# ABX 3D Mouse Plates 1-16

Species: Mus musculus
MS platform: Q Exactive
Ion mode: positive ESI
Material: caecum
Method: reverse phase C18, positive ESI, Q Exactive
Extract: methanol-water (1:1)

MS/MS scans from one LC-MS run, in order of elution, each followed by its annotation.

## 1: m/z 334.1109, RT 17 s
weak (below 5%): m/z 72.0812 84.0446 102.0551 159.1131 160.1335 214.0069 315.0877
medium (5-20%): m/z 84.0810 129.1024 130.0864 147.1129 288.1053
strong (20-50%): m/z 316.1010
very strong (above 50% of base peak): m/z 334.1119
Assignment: The ion is C11H21NNaO9+. This ion alone may not settle the call.

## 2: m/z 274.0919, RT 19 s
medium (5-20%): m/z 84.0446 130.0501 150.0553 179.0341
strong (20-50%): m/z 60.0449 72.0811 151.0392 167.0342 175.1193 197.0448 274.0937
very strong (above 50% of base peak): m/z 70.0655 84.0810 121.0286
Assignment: Fragments: 121.0286 C7H5O2+, 84.0810 C5H10N+. The ion is C11H16NO7+. Likely class: Organooxygen compounds.

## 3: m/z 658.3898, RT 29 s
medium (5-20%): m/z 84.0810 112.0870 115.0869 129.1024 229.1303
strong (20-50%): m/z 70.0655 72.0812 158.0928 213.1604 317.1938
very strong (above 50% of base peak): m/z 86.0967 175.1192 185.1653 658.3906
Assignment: Assigned ions: 213.1604 C11H21N2O2+, 185.1653 C10H21N2O+, 175.1192 C6H15N4O2+, 86.0967 C5H12N+. Likely formula C28H51N9O9 ([M+H]+, ion C28H52N9O9+). Likely class: Polypeptides.

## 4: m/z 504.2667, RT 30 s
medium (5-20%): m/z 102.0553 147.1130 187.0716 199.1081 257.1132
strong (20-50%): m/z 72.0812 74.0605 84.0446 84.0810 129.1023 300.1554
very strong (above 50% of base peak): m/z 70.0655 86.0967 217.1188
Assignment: Fragment formulas: 300.1554 C13H22N3O5+, 217.1188 C9H17N2O4+, 86.0967 C5H12N+, 84.0810 C5H10N+, 72.0812 C4H10N+, 70.0655 C4H8N+. Likely formula C21H37N5O9 ([M+H]+, ion C21H38N5O9+). Likely class: Polypeptides.
Candidates for C21H37N5O9 [M+H]+, with the chance of each: CC(C)C(N)C(=O)NC(CO)C(=O)NC(C(=O)N1CCCC1C(=O)NC(C(=O)O)C(C)O)C(C)O (in silico) (0.11) | none of these (0.89)

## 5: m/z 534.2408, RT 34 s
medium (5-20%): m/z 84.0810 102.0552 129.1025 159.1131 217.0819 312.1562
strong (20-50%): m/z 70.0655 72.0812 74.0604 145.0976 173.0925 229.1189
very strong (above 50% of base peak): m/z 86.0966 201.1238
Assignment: Main product ions: 201.1238 C9H17N2O3+, 86.0966 C5H12N+. Likely formula C21H35N5O11 ([M+H]+, ion C21H36N5O11+).
Candidates for C21H35N5O11 [M+H]+, with the chance of each: CCC(C)C(NC(=O)C(N)CC(=O)O)C(=O)NC(C(=O)NC(C)C(=O)NC(CC(=O)O)C(=O)O)C(C)O (in silico) (0.17) | CC(C)CC(NC(=O)C(N)CC(=O)O)C(=O)NC(C(=O)NC(C)C(=O)NC(CC(=O)O)C(=O)O)C(C)O (0.06) | none of these (0.77)

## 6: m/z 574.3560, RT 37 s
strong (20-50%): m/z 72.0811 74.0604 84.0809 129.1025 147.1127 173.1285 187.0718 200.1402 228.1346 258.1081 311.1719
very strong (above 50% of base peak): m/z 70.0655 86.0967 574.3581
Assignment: Main product ions: 228.1346 C10H18N3O3+, 86.0967 C5H12N+, 70.0655 C4H8N+. Likely formula C25H47N7O8 ([M+H]+, ion C25H48N7O8+). Likely class: Carboxylic acids and derivatives.

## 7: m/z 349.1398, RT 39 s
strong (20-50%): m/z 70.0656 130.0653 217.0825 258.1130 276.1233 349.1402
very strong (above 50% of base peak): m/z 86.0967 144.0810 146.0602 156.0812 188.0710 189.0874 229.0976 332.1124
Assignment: Peaks explained: 332.1124 C17H18NO6+, 229.0976 C13H13N2O2+, 189.0874 C7H13N2O4+, 188.0710 C11H10NO2+, 156.0812 C11H10N+, 86.0967 C5H12N+. Likely formula C17H20N2O6 ([M+H]+, ion C17H21N2O6+).
Candidates for C17H20N2O6 [M+H]+, with the chance of each: O=C(O)CCCC(NC(Cc1c[nH]c2ccccc12)C(=O)O)C(=O)O (0.31) | CC(=O)OC(C)C(NC(Cc1c[nH]c2ccccc12)C(=O)O)C(=O)O (0.04) | none of these (0.65)

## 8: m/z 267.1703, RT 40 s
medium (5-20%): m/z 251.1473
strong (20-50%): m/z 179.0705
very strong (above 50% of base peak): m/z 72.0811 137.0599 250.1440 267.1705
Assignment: Peaks explained: 250.1440 C14H20NO3+, 179.0705 C10H11O3+, 137.0599 C8H9O2+, 72.0811 C4H10N+. Likely formula C14H22N2O3 ([M+H]+, ion C14H23N2O3+). Likely class: Phenols.
Candidates for C14H22N2O3 [M+H]+, with the chance of each: COc1cc(CCC(=O)NCCCCN)ccc1O (0.53) | none of these (0.47)

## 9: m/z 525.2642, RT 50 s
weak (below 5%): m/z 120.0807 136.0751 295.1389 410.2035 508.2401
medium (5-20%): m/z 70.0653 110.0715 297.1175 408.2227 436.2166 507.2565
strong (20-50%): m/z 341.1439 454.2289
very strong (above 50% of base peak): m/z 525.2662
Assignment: Fragment formulas: 341.1439 C12H22N4NaO6+, 297.1175 C10H18N4NaO5+. Likely formula C21H38N6O8 ([M+Na]+, ion C21H38N6NaO8+).

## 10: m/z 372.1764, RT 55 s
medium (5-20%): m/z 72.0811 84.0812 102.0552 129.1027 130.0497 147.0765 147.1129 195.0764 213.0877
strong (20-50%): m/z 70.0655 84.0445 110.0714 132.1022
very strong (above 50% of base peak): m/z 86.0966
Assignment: Fragments: 132.1022 C6H14NO2+, 110.0714 C5H8N3+, 86.0966 C5H12N+, 84.0445 C4H6NO+, 72.0811 C4H10N+, 70.0655 C4H8N+. The ion is C16H26N3O7+.
Candidates for C16H27N3O8 [M+H-H2O]+, with the chance of each: Glu-Glu-Leu, CC(C)CC(NC(=O)C(CCC(=O)O)NC(=O)C(N)CCC(=O)O)C(=O)O (0.10) | Glu-Glu-Ile, CCC(C)C(NC(=O)C(CCC(=O)O)NC(=O)C(N)CCC(=O)O)C(=O)O (0.04) | none of these (0.86)

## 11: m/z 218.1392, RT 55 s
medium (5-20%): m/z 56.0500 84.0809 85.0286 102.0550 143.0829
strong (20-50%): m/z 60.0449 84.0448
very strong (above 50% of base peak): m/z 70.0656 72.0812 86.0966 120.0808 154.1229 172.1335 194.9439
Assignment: Peaks explained: 86.0966 C5H12N+, 72.0812 C4H10N+. The ion is C10H20NO4+.

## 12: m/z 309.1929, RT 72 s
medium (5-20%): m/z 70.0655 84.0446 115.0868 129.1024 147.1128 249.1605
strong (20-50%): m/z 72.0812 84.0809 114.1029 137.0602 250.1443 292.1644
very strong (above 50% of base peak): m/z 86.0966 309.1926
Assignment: Main product ions: 250.1443 C14H20NO3+, 86.0966 C5H12N+, 72.0812 C4H10N+. Likely formula C15H24N4O3 ([M+H]+, ion C15H25N4O3+).
Candidates for C15H24N4O3 [M+H]+, with the chance of each: COc1cc(CCC(=O)NCCCCNC(=N)N)ccc1O (in silico) (0.11) | COc1ccc(CCC(=O)NCCCCNC(=N)N)cc1O (in silico) (0.08) | none of these (0.81)

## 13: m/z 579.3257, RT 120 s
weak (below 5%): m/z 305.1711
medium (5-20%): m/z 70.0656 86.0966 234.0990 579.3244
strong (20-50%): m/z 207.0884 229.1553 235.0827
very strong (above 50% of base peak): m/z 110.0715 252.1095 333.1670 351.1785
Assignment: Assigned ions: 351.1785 C15H23N6O4+, 252.1095 C10H14N5O3+, 229.1553 C11H21N2O3+, 207.0884 C9H11N4O2+, 110.0715 C5H8N3+, 70.0656 C4H8N+. Likely formula C26H42N8O7 ([M+H]+, ion C26H43N8O7+).

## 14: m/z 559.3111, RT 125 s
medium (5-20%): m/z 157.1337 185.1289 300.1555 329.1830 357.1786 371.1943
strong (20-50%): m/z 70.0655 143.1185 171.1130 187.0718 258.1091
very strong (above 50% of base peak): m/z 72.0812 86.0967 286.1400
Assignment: Fragment formulas: 286.1400 C12H20N3O5+, 258.1091 C10H16N3O5+, 171.1130 C8H15N2O2+, 86.0967 C5H12N+, 72.0812 C4H10N+, 70.0655 C4H8N+. Likely formula C24H42N6O9 ([M+H]+, ion C24H43N6O9+).

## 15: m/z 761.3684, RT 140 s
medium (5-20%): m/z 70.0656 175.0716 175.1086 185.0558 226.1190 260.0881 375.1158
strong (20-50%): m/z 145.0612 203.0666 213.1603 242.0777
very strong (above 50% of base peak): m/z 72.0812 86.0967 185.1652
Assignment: Peaks explained: 242.0777 C9H12N3O5+, 213.1603 C11H21N2O2+, 185.1652 C10H21N2O+, 145.0612 C5H9N2O3+, 86.0967 C5H12N+, 72.0812 C4H10N+. Likely formula C31H52N8O14 ([M+H]+, ion C31H53N8O14+). Likely class: Polypeptides.

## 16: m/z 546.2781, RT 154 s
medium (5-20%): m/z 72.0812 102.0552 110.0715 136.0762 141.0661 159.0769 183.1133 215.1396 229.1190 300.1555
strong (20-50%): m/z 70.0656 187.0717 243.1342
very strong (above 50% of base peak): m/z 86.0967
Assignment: Main product ions: 187.0717 C7H11N2O4+, 86.0967 C5H12N+, 70.0656 C4H8N+. Likely formula C23H39N5O10 ([M+H]+, ion C23H40N5O10+).

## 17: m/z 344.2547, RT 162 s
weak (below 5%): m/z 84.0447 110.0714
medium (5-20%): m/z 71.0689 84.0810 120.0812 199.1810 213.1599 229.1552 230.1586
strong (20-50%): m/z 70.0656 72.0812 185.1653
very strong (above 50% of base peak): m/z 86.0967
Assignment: Assigned ions: 185.1653 C10H21N2O+, 86.0967 C5H12N+, 72.0812 C4H10N+, 70.0656 C4H8N+. Likely formula C17H33N3O4 ([M+H]+, ion C17H34N3O4+).

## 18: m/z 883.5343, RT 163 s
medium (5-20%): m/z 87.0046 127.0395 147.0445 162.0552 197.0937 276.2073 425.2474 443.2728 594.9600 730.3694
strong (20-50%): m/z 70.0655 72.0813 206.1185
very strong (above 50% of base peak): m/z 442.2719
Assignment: The ion is C50H71N6O8+.

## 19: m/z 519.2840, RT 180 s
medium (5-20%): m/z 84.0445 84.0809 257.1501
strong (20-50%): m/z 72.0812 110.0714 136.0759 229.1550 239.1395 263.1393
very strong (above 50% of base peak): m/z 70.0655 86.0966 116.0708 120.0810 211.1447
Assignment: Peaks explained: 120.0810 C8H10N+, 116.0708 C5H10NO2+, 86.0966 C5H12N+, 70.0655 C4H8N+. Likely formula C26H38N4O7 ([M+H]+, ion C26H39N4O7+). Likely class: Carboxylic acids and derivatives.

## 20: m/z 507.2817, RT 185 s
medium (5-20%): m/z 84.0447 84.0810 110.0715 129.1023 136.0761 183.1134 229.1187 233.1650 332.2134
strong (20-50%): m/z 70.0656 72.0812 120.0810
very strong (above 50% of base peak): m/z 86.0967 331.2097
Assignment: Fragments: 120.0810 C8H10N+, 86.0967 C5H12N+, 70.0656 C4H8N+. Likely formula C25H38N4O7 ([M+H]+, ion C25H39N4O7+).

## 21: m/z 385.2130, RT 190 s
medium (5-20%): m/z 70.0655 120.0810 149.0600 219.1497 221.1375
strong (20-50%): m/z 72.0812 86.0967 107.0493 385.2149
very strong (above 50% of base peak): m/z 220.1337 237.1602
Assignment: Main product ions: 237.1602 C13H21N2O2+, 220.1337 C13H18NO2+, 107.0493 C7H7O+, 72.0812 C4H10N+. The ion is C22H29N2O4+.

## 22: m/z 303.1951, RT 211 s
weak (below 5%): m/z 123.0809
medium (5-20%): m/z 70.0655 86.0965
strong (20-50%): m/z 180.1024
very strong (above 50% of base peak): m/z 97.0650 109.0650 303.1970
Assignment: Main product ions: 123.0809 C8H11O+, 109.0650 C7H9O+, 97.0650 C6H9O+. Likely formula C19H26O3 ([M+H]+, ion C19H27O3+).
Candidates for C19H26O3 [M+H]+, with the chance of each: 16alpha-hydroxyandrost-4-ene-3,17-dione, CC12CCC3C(CCC4=CC(=O)CCC43C)C1CC(O)C2=O (0.48) | CC12CCC3C(CCC4=CC(=O)CCC43C)C1CC(=O)OC2 (0.08) | 15beta-hydroxyandrostenedione, CC12CCC(=O)C=C1CCC1C2CCC2(C)C(=O)CC(O)C12 (0.05) | Testololactone, CC12CCC3C(CC=C4CC(=O)CCC43C)C1CCC(=O)O2 (in silico) (0.04) | 12beta-hydroxyandrost-4-ene-3,17-dione, CC12CCC(=O)C=C1CCC1C2CC(O)C2(C)C(=O)CCC12 (0.04) | none of these (0.31)

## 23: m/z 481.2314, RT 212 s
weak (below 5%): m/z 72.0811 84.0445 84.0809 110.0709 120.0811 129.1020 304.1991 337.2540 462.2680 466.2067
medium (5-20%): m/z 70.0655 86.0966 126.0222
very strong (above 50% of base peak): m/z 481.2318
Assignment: Likely formula C25H34N2O6 ([M+Na]+, ion C25H34N2NaO6+). Likely class: Phenols. This ion alone may not settle the call.

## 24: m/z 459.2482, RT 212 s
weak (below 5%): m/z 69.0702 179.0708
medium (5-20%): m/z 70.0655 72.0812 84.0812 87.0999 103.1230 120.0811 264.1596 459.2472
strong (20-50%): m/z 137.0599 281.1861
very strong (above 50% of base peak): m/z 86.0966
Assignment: Assigned ions: 281.1861 C15H25N2O3+, 86.0966 C5H12N+. Likely formula C25H34N2O6 ([M+H]+, ion C25H35N2O6+). Likely class: Phenols.
Candidates for C25H34N2O6 [M+H]+, with the chance of each: COc1cc(CCC(=O)NCCCCCNC(=O)CCc2ccc(O)c(OC)c2)ccc1O (in silico) (0.16) | COc1ccc(CCC(=O)NCCCCCNC(=O)CCc2ccc(OC)c(O)c2)cc1O (in silico) (0.04) | none of these (0.80)

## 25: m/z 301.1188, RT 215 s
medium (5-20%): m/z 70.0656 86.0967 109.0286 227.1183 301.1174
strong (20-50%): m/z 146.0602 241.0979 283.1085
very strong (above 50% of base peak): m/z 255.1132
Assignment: Peaks explained: 283.1085 C16H15N2O3+, 255.1132 C15H15N2O2+, 146.0602 C9H8NO+. Likely formula C16H16N2O4 ([M+H]+, ion C16H17N2O4+).
Candidates for C16H16N2O4 [M+H]+, with the chance of each: C=CC1=C(C)C(=CC2=C(C)C(=CCC(=O)O)C(=O)N2)NC1=O (in silico) (0.05) | C=CC1=C(C)C(=O)NC1=CC1=C(C)C(=CCC(=O)O)C(=O)N1 (in silico) (0.05) | none of these (0.90)

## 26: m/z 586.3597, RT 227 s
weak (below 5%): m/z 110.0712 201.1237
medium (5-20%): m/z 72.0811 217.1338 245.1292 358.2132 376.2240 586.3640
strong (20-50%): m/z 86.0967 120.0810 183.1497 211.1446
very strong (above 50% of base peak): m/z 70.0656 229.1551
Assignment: Fragments: 229.1551 C11H21N2O3+, 120.0810 C8H10N+, 86.0967 C5H12N+, 70.0656 C4H8N+. Likely formula C31H47N5O6 ([M+H]+, ion C31H48N5O6+). Likely class: Polypeptides.

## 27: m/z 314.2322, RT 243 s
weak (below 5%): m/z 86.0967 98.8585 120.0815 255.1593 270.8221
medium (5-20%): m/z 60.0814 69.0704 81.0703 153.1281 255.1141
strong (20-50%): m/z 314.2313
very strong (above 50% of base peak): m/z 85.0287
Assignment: Assigned ions: 255.1593 C14H23O4+, 153.1281 C10H17O+, 85.0287 C4H5O2+, 81.0703 C6H9+, 69.0704 C5H9+, 60.0814 C3H10N+. Lipid: CAR 10:1 (C17H31NO4, [M+H]+). The chain is known only by its carbons and double bonds.

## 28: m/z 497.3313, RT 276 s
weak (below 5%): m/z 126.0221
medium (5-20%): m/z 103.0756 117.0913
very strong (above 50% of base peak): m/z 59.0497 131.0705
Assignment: Assigned ions: 131.0705 C6H11O3+, 117.0913 C6H13O2+, 59.0497 C3H7O+. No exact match. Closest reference: PPG (8), CC(O)COC(C)COC(C)COC(C)COC(C)COC(C)COC(C)COC(C)CO ([M+H]+ 483.3528), shifted by +13.9793 (+O -H2). Likely C24H48O10, observed as [M+H]+. Probably CH2 oxidized to a carbonyl; the site is not known. Treat the relationship as a lead only.

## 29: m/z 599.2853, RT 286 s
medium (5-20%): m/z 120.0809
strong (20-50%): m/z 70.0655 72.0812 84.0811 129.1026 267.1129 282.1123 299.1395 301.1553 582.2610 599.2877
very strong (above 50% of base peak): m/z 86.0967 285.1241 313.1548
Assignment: Main product ions: 313.1548 C18H21N2O3+, 285.1241 C16H17N2O3+, 86.0967 C5H12N+, 72.0812 C4H10N+. Likely formula C34H38N4O6 ([M+H]+, ion C34H39N4O6+).
Candidates for C34H38N4O6 [M+H]+, with the chance of each: C=CC1=C(C)C(=Cc2[nH]c(Cc3[nH]c(C=C4NC(=O)C(C)=C4C=C)c(C)c3CCC(=O)O)c(CCC(=O)OC)c2C)NC1=O (0.11) | C=CC1=C(C)C(=O)NC1=Cc1[nH]c(Cc2[nH]c(C=C3NC(=O)C(C)=C3C=C)c(C)c2CCC(=O)OC)c(CCC(=O)O)c1C (0.05) | C=CC1=C(C)C(=O)NC1=CC1=NC(C(C)c2[nH]c(C=C3NC(=O)C(C)=C3C=C)c(C)c2CCC(=O)O)C(CCC(=O)O)=C1C (0.05) | none of these (0.79)

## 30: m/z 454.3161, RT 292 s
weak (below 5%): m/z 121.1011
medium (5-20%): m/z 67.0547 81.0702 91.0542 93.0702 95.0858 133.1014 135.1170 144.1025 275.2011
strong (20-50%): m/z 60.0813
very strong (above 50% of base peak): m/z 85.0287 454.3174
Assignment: Main product ions: 85.0287 C4H5O2+, 81.0702 C6H9+, 60.0813 C3H10N+. CAR 18:3;O2, C25H43NO6, [M+H]+; acylcarnitine by its class-specific fragments. Only the carbons, unsaturation and extra oxygens of the chain are known.

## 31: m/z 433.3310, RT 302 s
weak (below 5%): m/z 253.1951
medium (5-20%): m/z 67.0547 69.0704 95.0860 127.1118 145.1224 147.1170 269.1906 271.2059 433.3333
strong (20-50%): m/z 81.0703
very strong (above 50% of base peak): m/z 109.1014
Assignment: Fragments: 109.1014 C8H13+, 81.0703 C6H9+. The ion is C27H45O4+. Likely class: Steroids and steroid derivatives.
Candidates for C27H44O4 [M+H]+, with the chance of each: C=C1CCC(O)CC1=CC=C1CCCC2(C)C1CCC2(O)C(C)(O)CCC(O)C(C)C (0.06) | C=C1CCC(O)CC1=CC=C1CCCC2(C)C1CCC2(O)C(C)(O)CC(O)CC(C)C (0.06) | C=C1C(=CC=C2CCCC3(C)C2CCC3C(C)C(O)CCC(C)(C)O)CC(O)CC1O (0.04) | C=C1CCC(O)CC1=CC=C1CCCC2(C)C1CCC2(O)C(C)(O)CCCC(C)(C)O (0.03) | none of these (0.81)

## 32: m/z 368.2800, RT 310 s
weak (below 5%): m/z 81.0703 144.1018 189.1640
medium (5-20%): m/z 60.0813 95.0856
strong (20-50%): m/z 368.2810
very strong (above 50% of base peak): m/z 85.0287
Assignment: Fragment formulas: 189.1640 C14H21+, 144.1018 C7H14NO2+, 95.0856 C7H11+, 85.0287 C4H5O2+, 81.0703 C6H9+, 60.0813 C3H10N+. CAR 14:2, C21H37NO4, [M+H]+; acylcarnitine by its class-specific fragments.

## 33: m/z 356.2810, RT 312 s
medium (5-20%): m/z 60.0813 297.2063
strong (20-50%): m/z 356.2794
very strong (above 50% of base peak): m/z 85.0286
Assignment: Main product ions: 85.0286 C4H5O2+, 60.0813 C3H10N+. Lipid: CAR 13:1 (C20H37NO4, [M+H]+).
